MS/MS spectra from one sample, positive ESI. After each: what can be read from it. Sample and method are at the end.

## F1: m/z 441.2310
- productMz 441.232 | ab 100 | annotation C20H33N4O7+ precursor
- productMz 326.173 | ab 41 | annotation C15H24N3O5+ loss of C5H9NO2
- productMz 169.135 | ab 34 | annotation C9H17N2O+
- productMz 227.105 | ab 25
- productMz 245.114 | ab 24 | annotation C10H17N2O5+ loss of C10H16N2O2
- productMz 197.129 | ab 18 | annotation C10H17N2O2+
- productMz 235.108 | ab 11 | annotation C12H15N2O3+
- productMz 229.117 | ab 9
- productMz 228.108 | ab 7
- productMz 327.176 | ab 6
- productMz 327.145 | ab 6
- productMz 200.091 | ab 5
- productMz 201.126 | ab 5
- productMz 170.133 | ab 5
Likely formula C20H32N4O7 ([M+H]+, ion C20H33N4O7+). Elutes at 2.1 min.
Candidates for C20H32N4O7 [M+H]+, with the chance of each: 15% CC(C)C(NC(=O)C1CCCN1)C(=O)NC(CCC(=O)O)C(=O)N1CCCC1C(=O)O (in silico); 85% something else

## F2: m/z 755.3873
- productMz 755.395 | ab 100 | annotation C33H55N8O12+ precursor
- productMz 229.157 | ab 68 | annotation C11H21N2O3+
- productMz 440.254 | ab 54
- productMz 212.104 | ab 38 | annotation C9H14N3O3+
- productMz 264.103 | ab 34
- productMz 753.375 | ab 19
- productMz 267.108 | ab 18
- productMz 230.157 | ab 11 | annotation C15H20NO+
- productMz 386.154 | ab 9
- productMz 527.251 | ab 8
- productMz 309.149 | ab 8
- productMz 343.196 | ab 8
- productMz 441.257 | ab 7
- productMz 528.247 | ab 7
Likely formula C33H54N8O12 ([M+H]+, ion C33H55N8O12+). Elutes at 3.0 min.

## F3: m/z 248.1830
- productMz 158.118 | ab 100 | annotation C8H16NO2+ loss of C4H10O2
- productMz 135.102 | ab 69 | annotation C6H15O3+ loss of C6H11NO
- productMz 248.186 | ab 22 | annotation C12H26NO4+ precursor
- productMz 159.121 | ab 8
- productMz 117.092 | ab 8 | annotation C6H13O2+ loss of C6H13NO2
Likely formula C12H25NO4 ([M+H]+, ion C12H26NO4+). Class: Carboxylic acids and derivatives. Elutes at 4.4 min.

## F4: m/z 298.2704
- productMz 257.249 | ab 100 | annotation C16H33O2+ loss of C2H3N
- productMz 258.254 | ab 22
- productMz 239.236 | ab 21 | annotation C16H31O+ loss of C2H5NO
- productMz 240.240 | ab 11
- productMz 257.202 | ab 6
- productMz 103.079 | ab 5
- productMz 275.260 | ab 5
- productMz 125.094 | ab 4
The ion is C18H36NO2+. Elutes at 7.6 min.

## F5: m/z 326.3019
- productMz 285.280 | ab 100 | annotation C18H37O2+ loss of C2H3N
- productMz 267.267 | ab 35 | annotation C18H35O+ loss of C2H5NO
- productMz 286.287 | ab 32
- productMz 304.294 | ab 18
- productMz 97.100 | ab 14 | annotation C7H13+
- productMz 303.290 | ab 12
- productMz 109.103 | ab 8 | annotation C8H13+
- productMz 268.276 | ab 8
- productMz 125.100 | ab 7
- productMz 125.131 | ab 7
- productMz 191.106 | ab 7
- productMz 85.105 | ab 6
- productMz 304.923 | ab 6
- productMz 270.270 | ab 6
The ion is C20H40NO2+. Elutes at 8.1 min.

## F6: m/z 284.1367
- productMz 284.139 | ab 100 | annotation C16H18N3O2+ precursor
- productMz 130.065 | ab 69 | annotation C9H8N+ loss of C7H10N2O2
- productMz 267.111 | ab 9 | annotation C16H15N2O2+ loss of NH3
- productMz 132.083 | ab 9
- productMz 130.042 | ab 7
- productMz 164.079 | ab 4
- productMz 159.099 | ab 4
- productMz 206.122 | ab 4
- productMz 246.126 | ab 4 | annotation C13H16N3O2+ loss of C3H2
- productMz 187.061 | ab 3
- productMz 225.226 | ab 3
- productMz 85.069 | ab 3
- productMz 134.106 | ab 3
Likely formula C16H17N3O2 ([M+H]+, ion C16H18N3O2+). Elutes at 3.0 min.
Candidates for C16H17N3O2 [M+H]+, with the chance of each: 25% cyclo(L-Trp-L-Pro), O=C1NC(Cc2c[nH]c3ccccc23)C(=O)N2CCCC12; 75% something else

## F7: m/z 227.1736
- productMz 227.176 | ab 100 | annotation C12H23N2O2+ precursor
- productMz 182.154 | ab 11 | annotation C11H20NO+ loss of CH3NO
- productMz 199.179 | ab 3 | annotation C11H23N2O+ loss of CO
- productMz 86.096 | ab 2 | annotation C5H12N+ loss of C7H11NO2
- productMz 154.159 | ab 2 | annotation C10H20N+ loss of C2H3NO2
- productMz 114.090 | ab 2 | annotation C6H12NO+ loss of C6H11NO
- productMz 183.160 | ab 2
- productMz 171.108 | ab 1
- productMz 221.031 | ab 1
- productMz 199.153 | ab 1
- productMz 93.072 | ab 1 | annotation C7H9+ loss of C5H14N2O2
- productMz 225.073 | ab 1
Likely formula C12H22N2O2 ([M+H]+, ion C12H23N2O2+). Class: Carboxylic acids and derivatives. Elutes at 3.5 min.
Candidates for C12H22N2O2 [M+H]+, with the chance of each: 28% Cyclo(L-leucyl-leucyl), CC(C)CC1NC(=O)C(CC(C)C)NC1=O; 14% Cyclo-(Leu-Ile), CCC(C)C1N=C(O)C(CC(C)C)N=C1O; 7% cyclo(L-isoleucyl-isoleucyl), CCC(C)C1NC(=O)C(C(C)CC)NC1=O; 51% something else

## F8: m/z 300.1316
- productMz 300.135 | ab 100 | annotation C16H18N3O3+ precursor
- productMz 282.125 | ab 50 | annotation C16H16N3O2+ loss of H2O
- productMz 283.111 | ab 24 | annotation C16H15N2O3+ loss of NH3
- productMz 175.084 | ab 13
- productMz 167.082 | ab 10 | annotation C8H11N2O2+ loss of C8H7NO
- productMz 158.059 | ab 8 | annotation C10H8NO+ loss of C6H10N2O2
- productMz 254.129 | ab 6 | annotation C15H16N3O+ loss of CH2O2
- productMz 155.081 | ab 6 | annotation C7H11N2O2+ loss of C9H7NO
- productMz 139.089 | ab 5
- productMz 239.083 | ab 5 | annotation C14H11N2O2+ loss of C2H7NO
- productMz 255.136 | ab 5
- productMz 284.116 | ab 5
- productMz 207.078 | ab 4 | annotation C10H11N2O3+ loss of C6H7N
- productMz 176.086 | ab 4
Likely formula C16H17N3O3 ([M+H]+, ion C16H18N3O3+). Elutes at 2.6 min.
Candidates for C16H17N3O3 [M+H]+, with the chance of each: 28% O=C1C2CC3(O)c4ccccc4NC3N2C(=O)C2CCCN12; 72% something else

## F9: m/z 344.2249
- productMz 327.201 | ab 100 | annotation C14H31O8+ loss of NH3
- productMz 133.088 | ab 15
- productMz 328.199 | ab 13 | annotation C13H30NO8+ loss of CH4
- productMz 344.229 | ab 11 | annotation C14H34NO8+ precursor
- productMz 177.118 | ab 6
- productMz 201.083 | ab 4
- productMz 239.152 | ab 4
C14H30O8, seen as [M+NH4]+; assigned to heptaethylene glycol, OCCOCCOCCOCCOCCOCCOCCO. Class: Organooxygen compounds. Elutes at 2.5 min.
Candidates for C14H30O8 [M+NH4]+, with the chance of each: 90% heptaethylene glycol, OCCOCCOCCOCCOCCOCCOCCO; 10% something else

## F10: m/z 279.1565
- productMz 149.024 | ab 100 | annotation C8H5O3+ loss of C8H18O
- productMz 205.086 | ab 20 | annotation C12H13O3+ loss of C4H10O
- productMz 279.156 | ab 12
- productMz 223.097 | ab 11 | annotation C12H15O4+ loss of C4H8
- productMz 148.993 | ab 8
- productMz 150.025 | ab 4
Likely formula C16H22O4 ([M+H]+, ion C16H23O4+). Class: Benzene and substituted derivatives. Elutes at 6.2 min.
Candidates for C16H22O4 [M+H]+, with the chance of each: 11% Dibutyl phthalate, CCCCOC(=O)c1ccccc1C(=O)OCCCC; 7% Butyl isobutyl phthalate, CCCCOC(=O)c1ccccc1C(=O)OCC(C)C; 82% something else

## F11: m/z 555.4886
- productMz 299.259 | ab 100 | annotation C18H35O3+
- productMz 313.272 | ab 83 | annotation C19H37O3+
- productMz 285.243 | ab 37 | annotation C17H33O3+
- productMz 537.492 | ab 32 | annotation C34H65O4+ loss of H2O
- productMz 538.492 | ab 23
- productMz 314.274 | ab 15
- productMz 95.088 | ab 14
- productMz 300.263 | ab 9
- productMz 327.292 | ab 9 | annotation C20H39O3+
- productMz 328.292 | ab 9
- productMz 207.210 | ab 6 | annotation C15H27+
- productMz 314.299 | ab 6
- productMz 539.491 | ab 6
- productMz 257.244 | ab 6
Likely formula C34H66O5 ([M+H]+, ion C34H67O5+). Class: Glycerolipids. Elutes at 8.9 min.

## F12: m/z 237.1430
- productMz 220.119 | ab 100 | annotation C9H18NO5+ loss of NH3
- productMz 144.064 | ab 38 | annotation C6H10NO3+ loss of C3H11NO2
- productMz 220.068 | ab 11
- productMz 121.084 | ab 10
- productMz 221.124 | ab 7
- productMz 100.041 | ab 6 | annotation C4H6NO2+ loss of C5H15NO3
- productMz 144.043 | ab 5
- productMz 146.073 | ab 5
- productMz 169.136 | ab 5
- productMz 184.123 | ab 4
- productMz 174.054 | ab 4
The ion is C9H21N2O5+. Another ion of the same compound would help confirm this. Elutes at 2.2 min.

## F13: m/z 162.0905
- productMz 162.090 | ab 100 | annotation C10H12NO+ precursor
- productMz 144.082 | ab 71 | annotation C10H10N+ loss of H2O
- productMz 101.100 | ab 11
- productMz 130.061 | ab 9
- productMz 93.072 | ab 8
- productMz 127.095 | ab 8
- productMz 129.059 | ab 7
Likely formula C10H11NO ([M+H]+, ion C10H12NO+). Elutes at 3.2 min.
Candidates for C10H11NO [M+H]+, with the chance of each: 14% C=c1ccccc1=C(O)C=NC; 9% Indole-3-ethanol, OCCc1c[nH]c2ccccc12; 5% 5-methyl-2-oxido-3,4-dihydroisoquinolin-2-ium, Cc1cccc2c1CC[N+]([O-])=C2; 72% something else

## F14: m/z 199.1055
- productMz 199.109 | ab 100 | annotation C9H15N2O3+ precursor
- productMz 100.077 | ab 32 | annotation C5H10NO+ loss of C4H5NO2
- productMz 181.098 | ab 15 | annotation C9H13N2O2+ loss of H2O
- productMz 153.103 | ab 12 | annotation C8H13N2O+ loss of CH2O2
- productMz 171.113 | ab 4 | annotation C8H15N2O2+ loss of CO
- productMz 101.079 | ab 3
- productMz 182.101 | ab 3
- productMz 125.072 | ab 2 | annotation C6H9N2O+ loss of C3H6O2
- productMz 154.106 | ab 2
- productMz 121.077 | ab 2 | annotation C7H9N2+ loss of C2H6O3
- productMz 97.068 | ab 1
The ion is C9H15N2O3+. Elutes at 0.9 min.

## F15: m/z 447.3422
- productMz 149.024 | ab 100 | annotation C8H5O3+
- productMz 167.034 | ab 49 | annotation C8H7O4+
- productMz 141.164 | ab 13 | annotation C10H21+
- productMz 150.027 | ab 9
- productMz 307.190 | ab 8 | annotation C18H27O4+ loss of C10H20
- productMz 168.037 | ab 4
- productMz 85.101 | ab 4 | annotation C6H13+
Likely formula C28H46O4 ([M+H]+, ion C28H47O4+). Class: Benzene and substituted derivatives. Elutes at 9.0 min.
Candidates for C28H46O4 [M+H]+, with the chance of each: 7% bis(3-ethyl-2-methylheptan-2-yl) benzene-1,2-dicarboxylate, CCCCC(CC)C(C)(C)OC(=O)c1ccccc1C(=O)OC(C)(C)C(CC)CCCC; 6% bis(2-propylheptyl) benzene-1,2-dicarboxylate, CCCCCC(CCC)COC(=O)c1ccccc1C(=O)OCC(CCC)CCCCC; 5% CC(CCC(=O)OC(C)(C)C)C1CCC2C3C(O)CC4CC(=O)CCC4(C)C3CCC12C; 82% something else

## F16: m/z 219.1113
- productMz 219.113 | ab 100 | annotation C12H15N2O2+ precursor
- productMz 120.082 | ab 25 | annotation C8H10N+ loss of C4H5NO2
- productMz 191.118 | ab 12 | annotation C11H15N2O+ loss of CO
- productMz 174.092 | ab 3 | annotation C11H12NO+ loss of CH3NO
- productMz 121.085 | ab 2
- productMz 146.099 | ab 1
- productMz 192.120 | ab 1
Ion formula probably C12H15N2O2+. Elutes at 2.5 min.

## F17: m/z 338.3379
- productMz 338.340 | ab 100 | annotation C22H44NO+ precursor
- productMz 321.315 | ab 16 | annotation C22H41O+ loss of NH3
- productMz 303.301 | ab 7
- productMz 322.317 | ab 4
- productMz 97.102 | ab 4 | annotation C7H13+
- productMz 240.233 | ab 3 | annotation C15H30NO+ loss of C7H14
- productMz 121.102 | ab 3 | annotation C9H13+
- productMz 184.173 | ab 2
- productMz 111.118 | ab 2 | annotation C8H15+
- productMz 163.152 | ab 2
- productMz 212.200 | ab 2 | annotation C13H26NO+ loss of C9H18
- productMz 226.217 | ab 2 | annotation C14H28NO+ loss of C8H16
- productMz 114.092 | ab 2 | annotation C6H12NO+
- productMz 142.127 | ab 1
Likely formula C22H43NO ([M+H]+, ion C22H44NO+). Class: Fatty Acyls. Elutes at 8.3 min.

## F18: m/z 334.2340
- productMz 180.102 | ab 100 | annotation C10H14NO2+ loss of C10H18O
- productMz 120.081 | ab 25 | annotation C8H10N+
- productMz 334.235 | ab 17 | annotation C20H32NO3+ precursor
- productMz 302.212 | ab 6 | annotation C19H28NO2+ loss of CH4O
- productMz 274.220 | ab 6 | annotation C18H28NO+ loss of C2H4O2
- productMz 181.104 | ab 6
Likely formula C20H31NO3 ([M+H]+, ion C20H32NO3+). Class: Carboxylic acids and derivatives. Elutes at 6.3 min.
Candidates for C20H31NO3 [M+H]+, with the chance of each: 19% CCCCCCCCCC(=O)NC(Cc1ccccc1)C(=O)OC (in silico); 81% something else

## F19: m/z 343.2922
- productMz 240.233 | ab 100 | annotation C15H30NO+ loss of C4H9NO2
- productMz 241.235 | ab 20
- productMz 343.296 | ab 20 | annotation C19H39N2O3+ precursor
The ion is C19H39N2O3+. Class: Carboxylic acids and derivatives. Elutes at 4.7 min.

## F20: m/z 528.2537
- productMz 284.139 | ab 100
- productMz 285.144 | ab 19
- productMz 245.128 | ab 16 | annotation C14H17N2O2+
- productMz 130.064 | ab 11 | annotation C9H8N+
The ion is C30H34N5O4+. Class: Carboxylic acids and derivatives. Elutes at 3.0 min.

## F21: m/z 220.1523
- productMz 144.102 | ab 100 | annotation C7H14NO2+ loss of C3H8O2
- productMz 121.087 | ab 94 | annotation C5H13O3+ loss of C5H9NO
- productMz 220.155 | ab 30 | annotation C10H22NO4+ precursor
- productMz 103.076 | ab 12 | annotation C5H11O2+ loss of C5H11NO2
- productMz 145.104 | ab 10
- productMz 88.038 | ab 8 | annotation C3H6NO2+ loss of C7H16O2
- productMz 122.088 | ab 7
Likely formula C10H21NO4 ([M+H]+, ion C10H22NO4+). Class: Carboxylic acids and derivatives. Elutes at 3.5 min.
Candidates for C10H21NO4 [M+H]+, with the chance of each: 12% 2-(2-methoxyethoxy)ethyl N-butylcarbamate, CCCCNC(=O)OCCOCCOC; 5% 2-(2-methoxyethoxy)ethyl N-(2-methylpropyl)carbamate, COCCOCCOC(=O)NCC(C)C; 83% something else

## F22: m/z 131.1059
- productMz 131.107 | ab 100 | annotation C7H15O2+ precursor
- productMz 95.085 | ab 21 | annotation C7H11+ loss of 2 H2O
- productMz 101.059 | ab 15 | annotation C5H9O2+ loss of C2H6
- productMz 113.098 | ab 3 | annotation C7H13O+ loss of H2O
- productMz 102.066 | ab 2
- productMz 111.083 | ab 1
- productMz 83.079 | ab 1
- productMz 129.094 | ab 1
- productMz 113.059 | ab 1
- productMz 96.080 | ab 1
- productMz 96.093 | ab 1
- productMz 113.024 | ab 1
- productMz 125.090 | ab 1
Likely formula C7H14O2 ([M+H]+, ion C7H15O2+). Elutes at 4.0 min.
Candidates for C7H14O2 [M+H]+, with the chance of each: 5% CCC(C)CCC(=O)O; 4% 5-methylhexanoic acid, CC(C)CCCC(=O)O; 4% Heptanoate, CCCCCCC(=O)O; 87% something else

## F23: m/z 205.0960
- productMz 188.070 | ab 100 | annotation C11H10NO2+ loss of NH3
- productMz 205.097 | ab 27 | annotation C11H13N2O2+ precursor
- productMz 189.073 | ab 14
- productMz 146.060 | ab 11 | annotation C9H8NO+ loss of C2H5NO
- productMz 159.092 | ab 7 | annotation C10H11N2+ loss of CH2O2
The ion is C11H13N2O2+. Class: Indoles and derivatives. Elutes at 1.5 min.

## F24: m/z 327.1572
- productMz 181.102 | ab 100 | annotation C14H13+ loss of C6H10O4
- productMz 91.054 | ab 97 | annotation C7H7+
- productMz 182.107 | ab 16
- productMz 92.058 | ab 9
- productMz 111.045 | ab 4 | annotation C6H7O2+
The ion is C20H23O4+. Class: Benzene and substituted derivatives. Elutes at 6.1 min.
Candidates for C20H22O4 [M+H]+, with the chance of each: 37% dibenzyl hexanedioate, O=C(CCCCC(=O)OCc1ccccc1)OCc1ccccc1; 10% OC1C(OCc2ccccc2)C=COC1COCc1ccccc1; 53% something else

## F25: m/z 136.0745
- productMz 136.076 | ab 100 | annotation C8H10NO+ precursor
- productMz 91.055 | ab 38 | annotation C7H7+ loss of CH3NO
- productMz 118.070 | ab 3
- productMz 91.028 | ab 3
- productMz 92.066 | ab 2
- productMz 116.948 | ab 2
- productMz 89.058 | ab 2
- productMz 90.061 | ab 2
The ion is C8H10NO+. Elutes at 2.1 min.

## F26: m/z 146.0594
- productMz 146.061 | ab 100 | annotation C9H8NO+ precursor
- productMz 118.065 | ab 33 | annotation C8H8N+ loss of CO
- productMz 91.054 | ab 4 | annotation C7H7+ loss of C2HNO
- productMz 119.070 | ab 3
The ion is C9H8NO+. Elutes at 3.1 min.

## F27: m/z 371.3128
- productMz 129.054 | ab 100 | annotation C6H9O3+
- productMz 147.067 | ab 71 | annotation C6H11O4+
- productMz 111.044 | ab 23 | annotation C6H7O2+
- productMz 241.178 | ab 19 | annotation C14H25O3+ loss of C8H18O
- productMz 259.193 | ab 9 | annotation C14H27O4+ loss of C8H16
- productMz 130.056 | ab 8
- productMz 101.062 | ab 8
- productMz 355.069 | ab 7
- productMz 113.131 | ab 6
- productMz 148.066 | ab 5
- productMz 151.082 | ab 5
Tentative: Di(2-ethylhexyl) adipate (C22H42O4, [M+H]+), CCCCC(CC)COC(=O)CCCCC(=O)OCC(CC)CCCC, or a close isomer. (Lipids and lipid-like molecules / Fatty Acyls). Elutes at 8.2 min.

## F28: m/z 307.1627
- productMz 187.087 | ab 100 | annotation C11H11N2O+ loss of C5H12O3
- productMz 121.087 | ab 31 | annotation C5H13O3+ loss of C11H10N2O
- productMz 231.112 | ab 26 | annotation C13H15N2O2+ loss of C3H8O2
- productMz 144.082 | ab 24 | annotation C10H10N+ loss of C6H13NO4
- productMz 188.092 | ab 14
- productMz 307.167 | ab 14 | annotation C16H23N2O4+ precursor
- productMz 232.118 | ab 5
Likely formula C16H22N2O4 ([M+H]+, ion C16H23N2O4+). Class: Indoles and derivatives. Elutes at 4.1 min.
Candidates for C16H22N2O4 [M+H]+, with the chance of each: 16% COCCOCCOC(=O)NCCc1c[nH]c2ccccc12 (in silico); 84% something else

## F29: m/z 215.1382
- productMz 215.140 | ab 100 | annotation C10H19N2O3+ precursor
- productMz 169.135 | ab 43 | annotation C9H17N2O+ loss of CH2O2
- productMz 197.129 | ab 39 | annotation C10H17N2O2+ loss of H2O
- productMz 170.135 | ab 8
- productMz 187.143 | ab 6 | annotation C9H19N2O2+ loss of CO
- productMz 141.104 | ab 3 | annotation C7H13N2O+ loss of C3H6O2
- productMz 152.112 | ab 3
- productMz 198.133 | ab 3
- productMz 169.098 | ab 3 | annotation C8H13N2O2+ loss of C2H6O
- productMz 171.114 | ab 2 | annotation C8H15N2O2+ loss of C2H4O
- productMz 187.122 | ab 2
- productMz 113.112 | ab 2
Likely formula C10H18N2O3 ([M+H]+, ion C10H19N2O3+). Elutes at 1.3 min.
Candidates for C10H18N2O3 [M+H]+, with the chance of each: 11% Dethiobiotin, CC1NC(=O)NC1CCCCCC(=O)O; 89% something else

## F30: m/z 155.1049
- productMz 109.101 | ab 100 | annotation C8H13+ loss of CH2O2
- productMz 155.106 | ab 53 | annotation C9H15O2+ precursor
- productMz 137.097 | ab 48 | annotation C9H13O+ loss of H2O
- productMz 99.044 | ab 16 | annotation C5H7O2+ loss of C4H8
- productMz 95.085 | ab 14 | annotation C7H11+ loss of C2H4O2
- productMz 95.052 | ab 12
- productMz 137.077 | ab 8
- productMz 109.061 | ab 7
- productMz 113.059 | ab 5 | annotation C6H9O2+ loss of C3H6
- productMz 87.080 | ab 5 | annotation C5H11O+ loss of C4H4O
- productMz 83.049 | ab 5 | annotation C5H7O+ loss of C4H8O
- productMz 110.108 | ab 4
Likely formula C9H14O2 ([M+H]+, ion C9H15O2+). Elutes at 4.7 min.
Candidates for C9H14O2 [M+H]+, with the chance of each: 43% 2-nonen-4-olide, CCCCCC1C=CC(=O)O1; 5% 2-butan-2-yl-2,3-dihydropyran-6-one, CCC(C)C1CC=CC(=O)O1; 3% 2-butyl-3-methyl-2H-furan-5-one, CCCCC1OC(=O)C=C1C; 49% something else

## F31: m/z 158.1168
- productMz 158.118 | ab 100 | annotation C8H16NO2+ precursor
- productMz 98.098 | ab 14 | annotation C6H12N+ loss of C2H4O2
- productMz 87.069 | ab 8
- productMz 140.109 | ab 5 | annotation C8H14NO+ loss of H2O
- productMz 88.075 | ab 4 | annotation C4H10NO+ loss of C4H6O
- productMz 87.046 | ab 2
- productMz 98.067 | ab 1
Likely formula C8H15NO2 ([M+H]+, ion C8H16NO2+). Elutes at 1.6 min.

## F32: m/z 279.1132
- productMz 231.113 | ab 100 | annotation C13H15N2O2+ loss of CH4S
- productMz 232.116 | ab 16
- productMz 203.115 | ab 8
Likely formula C14H18N2O2S ([M+H]+, ion C14H19N2O2S+). Class: Carboxylic acids and derivatives. Elutes at 3.2 min.
Candidates for C14H18N2O2S [M+H]+, with the chance of each: 21% 3-benzyl-6-(2-methylsulfanylethyl)piperazine-2,5-dione, CSCCC1NC(=O)C(Cc2ccccc2)NC1=O (in silico); 79% something else

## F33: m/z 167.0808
- productMz 167.083 | ab 100 | annotation C8H11N2O2+ precursor
- productMz 139.087 | ab 28 | annotation C7H11N2O+ loss of CO
- productMz 149.062 | ab 6
- productMz 120.080 | ab 6
- productMz 108.045 | ab 5 | annotation C6H6NO+ loss of C2H5NO
- productMz 131.052 | ab 5
- productMz 125.985 | ab 5
- productMz 139.121 | ab 5
- productMz 121.082 | ab 4
- productMz 125.099 | ab 3
- productMz 90.035 | ab 3 | annotation C6H4N+ loss of C2H7NO2
The ion is C8H11N2O2+. Elutes at 1.1 min.

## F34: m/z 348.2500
- productMz 166.086 | ab 100 | annotation C9H12NO2+ loss of C12H22O
- productMz 120.081 | ab 30 | annotation C8H10N+
- productMz 348.253 | ab 23 | annotation C21H34NO3+ precursor
- productMz 167.089 | ab 5
The ion is C21H34NO3+. Class: Carboxylic acids and derivatives. Elutes at 6.4 min.

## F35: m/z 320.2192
- productMz 166.087 | ab 100 | annotation C9H12NO2+ (*NC(Cc1ccccc1)C(=O)O)
- productMz 120.081 | ab 31 | annotation C8H10N+ phenylalanine immonium
- productMz 320.221 | ab 20 | annotation C19H30NO3+ precursor
- productMz 167.089 | ab 10
[M+H]+ of Phe-C10:0 (C19H29NO3); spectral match. c1cccc(CC(NC(=O)CCCCCCCCC)C(=O)O)c1. Elutes at 5.7 min.

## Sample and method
Source: Staphylococcus aureus
Instrument: maXis
Preparation in this study: Mouse samples and SA113 culture extracts (EtOAc/CHCl3 or MeOH) analysed by LC-MS on a maXis qTOF instrument.
Strain: SA113
Extract: ethyl acetate/chloroform
Data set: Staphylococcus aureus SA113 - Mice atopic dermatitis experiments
Tags: atopic dermatitis, Staphylococcus aureus
